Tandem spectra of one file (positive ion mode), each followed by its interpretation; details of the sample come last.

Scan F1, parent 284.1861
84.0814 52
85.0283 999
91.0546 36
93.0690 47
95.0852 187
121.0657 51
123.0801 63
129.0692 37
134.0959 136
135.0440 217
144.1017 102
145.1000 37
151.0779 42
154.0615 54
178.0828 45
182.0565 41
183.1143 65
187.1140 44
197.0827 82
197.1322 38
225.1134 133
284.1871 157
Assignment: CAR 8:2, C15H25NO4, [M+H]+; acylcarnitine by its class-specific fragments. RT = 3.1 min.
Fragment ions: m/z 84.0814 C5H10N+; m/z 85.0283 C4H5O2+ (C11H21NO2 lost); m/z 93.0690 C7H9+ (C8H17NO4 lost); m/z 95.0852 C7H11+ (C8H15NO4 lost); m/z 121.0657 C8H9O+ (C7H17NO3 lost); m/z 123.0801 C8H11O+ (C7H15NO3 lost); m/z 134.0959 C9H12N+ (C6H14O4 lost); m/z 135.0440 C8H7O2+ (C7H19NO2 lost); m/z 144.1017 C7H14NO2+ (C8H12O2 lost); m/z 284.1871 C15H26NO4+ (precursor)

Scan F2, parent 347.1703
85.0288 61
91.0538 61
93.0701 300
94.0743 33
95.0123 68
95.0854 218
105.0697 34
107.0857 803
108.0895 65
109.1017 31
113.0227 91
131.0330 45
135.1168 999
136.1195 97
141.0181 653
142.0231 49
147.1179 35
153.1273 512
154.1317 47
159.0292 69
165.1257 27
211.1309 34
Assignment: Ion C16H27O8+, likely [M+H]+ of C16H26O8; structure open. RT = 3.5 min.
Fragment ions: m/z 85.0288 C4H5O2+; m/z 91.0538 C7H7+; m/z 93.0701 C7H9+; m/z 95.0123 C5H3O2+; m/z 95.0854 C7H11+; m/z 107.0857 C8H11+; m/z 113.0227 C5H5O3+; m/z 131.0330 C5H7O4+; m/z 135.1168 C10H15+; m/z 141.0181 C6H5O4+; m/z 153.1273 C10H17O+ (C6H10O7 lost); m/z 159.0292 C6H7O5+ (C10H20O3 lost)

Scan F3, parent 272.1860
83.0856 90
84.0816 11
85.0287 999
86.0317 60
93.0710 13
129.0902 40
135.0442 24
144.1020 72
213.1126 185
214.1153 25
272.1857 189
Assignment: acylcarnitine; CAR 7:1; C14H25NO4; [M+H]+. RT = 3.0 min.
Fragment ions: m/z 83.0856 C6H11+ (C8H15NO4 lost); m/z 85.0287 C4H5O2+ (C10H21NO2 lost); m/z 129.0902 C7H13O2+ (C7H13NO2 lost); m/z 144.1020 C7H14NO2+ (C7H12O2 lost); m/z 213.1126 C11H17O4+ (C3H9N lost); m/z 272.1857 C14H26NO4+ (precursor)

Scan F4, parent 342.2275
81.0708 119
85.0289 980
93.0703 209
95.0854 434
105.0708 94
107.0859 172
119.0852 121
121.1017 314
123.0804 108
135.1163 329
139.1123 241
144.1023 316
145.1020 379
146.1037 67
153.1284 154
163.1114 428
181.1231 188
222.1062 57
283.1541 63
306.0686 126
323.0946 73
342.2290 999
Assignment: Level 3: CAR 11:2;O | C18H31NO5 | [M+H]+. RT = 3.3 min.
Fragment ions: m/z 81.0708 C6H9+; m/z 85.0289 C4H5O2+; m/z 93.0703 C7H9+; m/z 95.0854 C7H11+; m/z 105.0708 C8H9+; m/z 107.0859 C8H11+; m/z 119.0852 C9H11+; m/z 121.1017 C9H13+; m/z 123.0804 C8H11O+; m/z 135.1163 C10H15+; m/z 139.1123 C9H15O+; m/z 144.1023 C7H14NO2+ (C11H18O3 lost); m/z 145.1020 C11H13+ (C7H19NO5 lost); m/z 153.1284 C10H17O+ (C8H15NO4 lost); m/z 163.1114 C11H15O+ (C7H17NO4 lost); m/z 181.1231 C11H17O2+ (C7H15NO3 lost); m/z 283.1541 C15H23O5+ (C3H9N lost); m/z 342.2290 C18H32NO5+ (precursor)

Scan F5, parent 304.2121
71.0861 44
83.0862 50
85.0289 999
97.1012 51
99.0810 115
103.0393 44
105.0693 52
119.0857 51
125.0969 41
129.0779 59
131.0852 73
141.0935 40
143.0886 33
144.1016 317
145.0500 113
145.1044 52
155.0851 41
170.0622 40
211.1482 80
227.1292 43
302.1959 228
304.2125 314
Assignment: CAR 8:0;O, C15H29NO5, [M+H]+; acylcarnitine by its class-specific fragments. RT = 3.2 min.
Fragment ions: m/z 71.0861 C5H11+; m/z 83.0862 C6H11+; m/z 85.0289 C4H5O2+; m/z 97.1012 C7H13+; m/z 99.0810 C6H11O+; m/z 103.0393 C4H7O3+; m/z 105.0693 C8H9+ (C7H21NO5 lost); m/z 119.0857 C9H11+ (C6H19NO5 lost); m/z 125.0969 C8H13O+ (C7H17NO4 lost); m/z 131.0852 C10H11+ (C5H19NO5 lost); m/z 144.1016 C7H14NO2+ (C8H16O3 lost); m/z 145.0500 C6H9O4+ (C9H21NO lost); m/z 155.0851 C12H11+ (C3H19NO5 lost); m/z 304.2125 C15H30NO5+ (precursor)

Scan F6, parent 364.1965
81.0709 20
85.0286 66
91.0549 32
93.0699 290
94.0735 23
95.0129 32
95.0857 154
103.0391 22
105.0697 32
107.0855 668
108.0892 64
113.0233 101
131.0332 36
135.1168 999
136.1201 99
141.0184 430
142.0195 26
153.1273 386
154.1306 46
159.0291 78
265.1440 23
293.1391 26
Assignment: Ion C16H30NO8+, likely [M+NH4]+ of C16H26O8; structure open. Class: Organooxygen compounds. RT = 3.4 min.
Fragment ions: m/z 85.0286 C4H5O2+; m/z 93.0699 C7H9+; m/z 95.0857 C7H11+; m/z 107.0855 C8H11+; m/z 113.0233 C5H5O3+; m/z 135.1168 C10H15+; m/z 141.0184 C6H5O4+; m/z 153.1273 C10H17O+; m/z 159.0291 C6H7O5+

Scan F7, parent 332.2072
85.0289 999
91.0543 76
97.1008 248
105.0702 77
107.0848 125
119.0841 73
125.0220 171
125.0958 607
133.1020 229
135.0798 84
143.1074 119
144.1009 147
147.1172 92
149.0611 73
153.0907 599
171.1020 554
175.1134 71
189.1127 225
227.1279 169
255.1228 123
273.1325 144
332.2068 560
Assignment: [M+H]+ of CAR 9:1;O2, C16H29NO6 (rule-based lipid annotation). RT = 3.0 min.
Fragment ions: m/z 85.0289 C4H5O2+; m/z 91.0543 C7H7+; m/z 97.1008 C7H13+; m/z 105.0702 C8H9+; m/z 107.0848 C8H11+; m/z 125.0958 C8H13O+; m/z 133.1020 C10H13+ (C6H17NO6 lost); m/z 135.0798 C9H11O+ (C7H19NO5 lost); m/z 143.1074 C8H15O2+ (C8H15NO4 lost); m/z 147.1172 C11H15+ (C5H15NO6 lost); m/z 153.0907 C9H13O2+ (C7H17NO4 lost); m/z 171.1020 C9H15O3+ (C7H15NO3 lost); m/z 189.1127 C9H17O4+ (C7H13NO2 lost); m/z 227.1279 C12H19O4+ (C4H11NO2 lost); m/z 255.1228 C13H19O5+ (C3H11NO lost); m/z 273.1325 C13H21O6+ (C3H9N lost); m/z 332.2068 C16H30NO6+ (precursor)

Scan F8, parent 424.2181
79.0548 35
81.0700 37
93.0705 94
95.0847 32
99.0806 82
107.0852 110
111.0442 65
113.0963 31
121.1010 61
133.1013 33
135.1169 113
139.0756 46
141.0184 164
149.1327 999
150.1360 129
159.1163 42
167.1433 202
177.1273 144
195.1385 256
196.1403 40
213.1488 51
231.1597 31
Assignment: Ion C18H34NO10+, likely [M+NH4]+ of C18H30O10; structure open. RT = 3.6 min.
Fragment ions: m/z 93.0705 C7H9+; m/z 99.0806 C6H11O+; m/z 107.0852 C8H11+; m/z 111.0442 C6H7O2+; m/z 121.1010 C9H13+; m/z 135.1169 C10H15+; m/z 139.0756 C8H11O2+; m/z 141.0184 C6H5O4+; m/z 149.1327 C11H17+; m/z 159.1163 C12H15+; m/z 167.1433 C11H19O+; m/z 177.1273 C12H17O+; m/z 195.1385 C12H19O2+; m/z 213.1488 C12H21O3+

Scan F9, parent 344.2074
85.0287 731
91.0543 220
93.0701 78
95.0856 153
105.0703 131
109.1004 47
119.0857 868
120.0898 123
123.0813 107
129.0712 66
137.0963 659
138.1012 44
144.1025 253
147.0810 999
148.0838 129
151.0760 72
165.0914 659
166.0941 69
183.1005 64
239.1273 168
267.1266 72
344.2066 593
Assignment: Fragments are those of a acylcarnitine. Mass fits CAR 10:2;O2, C17H29NO6, as [M+H]+. RT = 3.2 min.
Fragment ions: m/z 85.0287 C4H5O2+; m/z 91.0543 C7H7+; m/z 93.0701 C7H9+; m/z 95.0856 C7H11+; m/z 105.0703 C8H9+; m/z 109.1004 C8H13+; m/z 119.0857 C9H11+; m/z 123.0813 C8H11O+; m/z 137.0963 C9H13O+; m/z 144.1025 C7H14NO2+; m/z 147.0810 C10H11O+ (C7H19NO5 lost); m/z 151.0760 C9H11O2+ (C8H19NO4 lost); m/z 165.0914 C10H13O2+ (C7H17NO4 lost); m/z 239.1273 C13H19O4+ (C4H11NO2 lost); m/z 344.2066 C17H30NO6+ (precursor)

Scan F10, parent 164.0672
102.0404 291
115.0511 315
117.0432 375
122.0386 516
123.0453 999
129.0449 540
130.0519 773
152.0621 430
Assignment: Not annotated. RT = 3.3 min

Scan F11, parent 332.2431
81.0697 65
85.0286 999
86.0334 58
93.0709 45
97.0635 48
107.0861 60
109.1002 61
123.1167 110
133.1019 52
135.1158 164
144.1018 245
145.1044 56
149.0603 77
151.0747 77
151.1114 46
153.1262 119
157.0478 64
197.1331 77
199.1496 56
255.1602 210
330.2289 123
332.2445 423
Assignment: acylcarnitine; CAR 10:0;O; C17H33NO5; [M+H]+. RT = 3.4 min.
Fragment ions: m/z 81.0697 C6H9+; m/z 85.0286 C4H5O2+; m/z 93.0709 C7H9+; m/z 107.0861 C8H11+; m/z 123.1167 C9H15+; m/z 133.1019 C10H13+ (C7H21NO5 lost); m/z 144.1018 C7H14NO2+ (C10H20O3 lost); m/z 149.0603 C9H9O2+ (C8H25NO3 lost); m/z 151.0747 C9H11O2+ (C8H23NO3 lost); m/z 151.1114 C10H15O+ (C7H19NO4 lost); m/z 255.1602 C14H23O4+ (C3H11NO lost); m/z 332.2445 C17H34NO5+ (precursor)

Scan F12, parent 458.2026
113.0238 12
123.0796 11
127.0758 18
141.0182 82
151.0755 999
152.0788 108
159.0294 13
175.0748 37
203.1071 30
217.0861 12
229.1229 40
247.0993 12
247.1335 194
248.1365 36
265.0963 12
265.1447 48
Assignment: Ion C21H32NO10+, likely [M+NH4]+ of C21H28O10; structure open. RT = 3.7 min.
Ranked candidates for C21H28O10 [M+NH4]+: gamma-CEHC glucuronide, Cc1c(OC2OC(C(=O)O)C(O)C(O)C2O)cc2c(c1C)OC(C)(CCC(=O)O)CC2 45%; none of these 55%
Fragment ions: m/z 141.0182 C6H5O4+; m/z 151.0755 C9H11O2+; m/z 247.1335 C15H19O3+

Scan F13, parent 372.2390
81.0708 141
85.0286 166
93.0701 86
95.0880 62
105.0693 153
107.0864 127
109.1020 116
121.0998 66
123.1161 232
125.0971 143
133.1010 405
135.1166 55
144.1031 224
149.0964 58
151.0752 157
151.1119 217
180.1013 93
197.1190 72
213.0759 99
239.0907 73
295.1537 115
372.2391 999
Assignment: CAR 12:2;O2, C19H33NO6, [M+H]+; acylcarnitine by its class-specific fragments. The places of the oxygens and of any double bond are not determined. RT = 3.4 min.
Fragment ions: m/z 81.0708 C6H9+; m/z 85.0286 C4H5O2+; m/z 93.0701 C7H9+; m/z 105.0693 C8H9+; m/z 107.0864 C8H11+; m/z 109.1020 C8H13+; m/z 123.1161 C9H15+; m/z 125.0971 C8H13O+; m/z 133.1010 C10H13+; m/z 135.1166 C10H15+; m/z 149.0964 C10H13O+; m/z 151.0752 C9H11O2+; m/z 151.1119 C10H15O+; m/z 180.1013 C10H14NO2+ (C9H20O4 lost); m/z 213.0759 C10H13O5+ (C9H21NO lost); m/z 295.1537 C16H23O5+ (C3H11NO lost); m/z 372.2391 C19H34NO6+ (precursor)

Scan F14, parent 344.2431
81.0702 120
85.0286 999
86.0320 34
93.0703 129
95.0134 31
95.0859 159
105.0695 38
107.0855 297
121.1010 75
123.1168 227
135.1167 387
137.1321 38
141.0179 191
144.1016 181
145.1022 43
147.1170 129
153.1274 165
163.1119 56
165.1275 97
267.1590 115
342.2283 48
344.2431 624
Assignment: Fragments are those of a acylcarnitine. Mass fits CAR 11:1;O, C18H33NO5, as [M+H]+. RT = 3.4 min.
Fragment ions: m/z 81.0702 C6H9+; m/z 85.0286 C4H5O2+; m/z 93.0703 C7H9+; m/z 95.0859 C7H11+; m/z 107.0855 C8H11+; m/z 121.1010 C9H13+; m/z 123.1168 C9H15+; m/z 135.1167 C10H15+; m/z 141.0179 C6H5O4+; m/z 144.1016 C7H14NO2+; m/z 147.1170 C11H15+ (C7H19NO5 lost); m/z 153.1274 C10H17O+ (C8H17NO4 lost); m/z 163.1119 C11H15O+ (C7H19NO4 lost); m/z 165.1275 C11H17O+ (C7H17NO4 lost); m/z 267.1590 C15H23O4+ (C3H11NO lost); m/z 344.2431 C18H34NO5+ (precursor)

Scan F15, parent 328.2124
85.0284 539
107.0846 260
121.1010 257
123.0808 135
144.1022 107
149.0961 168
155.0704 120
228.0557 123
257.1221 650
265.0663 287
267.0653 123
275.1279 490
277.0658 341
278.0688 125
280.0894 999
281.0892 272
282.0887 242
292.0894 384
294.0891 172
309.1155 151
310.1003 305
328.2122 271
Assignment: [M+H]+ of CAR 10:2;O, C17H29NO5 (rule-based lipid annotation). RT = 2.9 min.
Fragment ions: m/z 85.0284 C4H5O2+; m/z 107.0846 C8H11+; m/z 121.1010 C9H13+; m/z 123.0808 C8H11O+; m/z 144.1022 C7H14NO2+ (C10H16O3 lost); m/z 149.0961 C10H13O+ (C7H17NO4 lost); m/z 155.0704 C8H11O3+ (C9H19NO2 lost); m/z 328.2122 C17H30NO5+ (precursor)

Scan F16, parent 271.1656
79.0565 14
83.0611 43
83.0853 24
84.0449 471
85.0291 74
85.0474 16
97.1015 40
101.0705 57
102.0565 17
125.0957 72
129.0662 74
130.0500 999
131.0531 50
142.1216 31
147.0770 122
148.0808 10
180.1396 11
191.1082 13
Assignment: Ion C13H23N2O4+, likely [M+H]+ of C13H22N2O4; structure open. Class: Carboxylic acids and derivatives. RT = 3.4 min.
Fragment ions: m/z 83.0611 C4H7N2+ (C9H16O4 lost); m/z 84.0449 C4H6NO+ (C9H17NO3 lost); m/z 85.0291 C4H5O2+ (C9H18N2O2 lost); m/z 101.0705 C4H9N2O+ (C9H14O3 lost); m/z 125.0957 C8H13O+ (C5H10N2O3 lost); m/z 129.0662 C5H9N2O2+ (C8H14O2 lost); m/z 130.0500 C5H8NO3+ (C8H15NO lost); m/z 147.0770 C5H11N2O3+ (C8H12O lost)

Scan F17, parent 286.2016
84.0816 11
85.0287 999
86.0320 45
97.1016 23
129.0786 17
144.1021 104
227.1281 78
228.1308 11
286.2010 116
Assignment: Lipid: CAR 8:1 (C15H27NO4, [M+H]+). RT = 3.6 min.
Fragment ions: m/z 85.0287 C4H5O2+; m/z 144.1021 C7H14NO2+ (C8H14O2 lost); m/z 227.1281 C12H19O4+ (C3H9N lost); m/z 286.2010 C15H28NO4+ (precursor)

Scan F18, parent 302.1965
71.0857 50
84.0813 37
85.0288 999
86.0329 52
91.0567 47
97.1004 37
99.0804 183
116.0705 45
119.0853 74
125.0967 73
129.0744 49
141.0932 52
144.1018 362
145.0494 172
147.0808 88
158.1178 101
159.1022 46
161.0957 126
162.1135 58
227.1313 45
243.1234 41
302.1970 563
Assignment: Fragments are those of a acylcarnitine. Mass fits CAR 8:1;O, C15H27NO5, as [M+H]+. RT = 3.2 min.
Fragment ions: m/z 71.0857 C5H11+; m/z 85.0288 C4H5O2+; m/z 99.0804 C6H11O+; m/z 116.0705 C5H10NO2+ (C10H18O3 lost); m/z 119.0853 C9H11+ (C6H17NO5 lost); m/z 125.0967 C8H13O+ (C7H15NO4 lost); m/z 144.1018 C7H14NO2+ (C8H14O3 lost); m/z 145.0494 C6H9O4+ (C9H19NO lost); m/z 147.0808 C10H11O+ (C5H17NO4 lost); m/z 158.1178 C8H16NO2+ (C7H12O3 lost); m/z 159.1022 C8H15O3+ (C7H13NO2 lost); m/z 161.0957 C11H13O+ (C4H15NO4 lost); m/z 162.1135 C7H16NO3+ (C8H12O2 lost); m/z 243.1234 C12H19O5+ (C3H9N lost); m/z 302.1970 C15H28NO5+ (precursor)

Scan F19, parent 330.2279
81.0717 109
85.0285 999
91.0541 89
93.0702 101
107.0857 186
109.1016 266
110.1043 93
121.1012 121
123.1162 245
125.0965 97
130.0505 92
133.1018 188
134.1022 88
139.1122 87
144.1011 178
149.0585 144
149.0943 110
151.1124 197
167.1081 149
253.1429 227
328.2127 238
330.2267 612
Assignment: [M+H]+ of CAR 10:1;O, C17H31NO5 (rule-based lipid annotation). RT = 3.2 min.
Fragment ions: m/z 85.0285 C4H5O2+; m/z 91.0541 C7H7+; m/z 93.0702 C7H9+; m/z 107.0857 C8H11+; m/z 109.1016 C8H13+; m/z 121.1012 C9H13+; m/z 123.1162 C9H15+; m/z 125.0965 C8H13O+; m/z 130.0505 C5H8NO3+; m/z 133.1018 C10H13+ (C7H19NO5 lost); m/z 139.1122 C9H15O+ (C8H17NO4 lost); m/z 144.1011 C7H14NO2+ (C10H18O3 lost); m/z 151.1124 C10H15O+ (C7H17NO4 lost); m/z 253.1429 C14H21O4+ (C3H11NO lost); m/z 330.2267 C17H32NO5+ (precursor)

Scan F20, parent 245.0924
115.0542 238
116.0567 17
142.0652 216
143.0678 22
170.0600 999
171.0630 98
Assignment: Ion C13H13N2O3+, likely [M+H]+ of C13H12N2O3; structure open. RT = 3.3 min.
Ranked candidates for C13H12N2O3 [M+H]+: Indolyl-3-acryloylglycine, O=C(O)CNC(=O)C=Cc1c[nH]c2ccccc12 30%; 2-[3-(1H-indol-2-yl)prop-2-enoylamino]acetic acid, O=C(O)CNC(=O)C=Cc1cc2ccccc2[nH]1 18%; none of these 52%
Fragment ions: m/z 115.0542 C9H7+ (C4H6N2O3 lost); m/z 142.0652 C10H8N+ (C3H5NO3 lost); m/z 170.0600 C11H8NO+ (C2H5NO2 lost)

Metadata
Source: Homo sapiens
Mass spectrometer: maXis
Treatment: storage in freezer for 1 month
Material: urine
Data set: Urine Storage Study 5.16.22
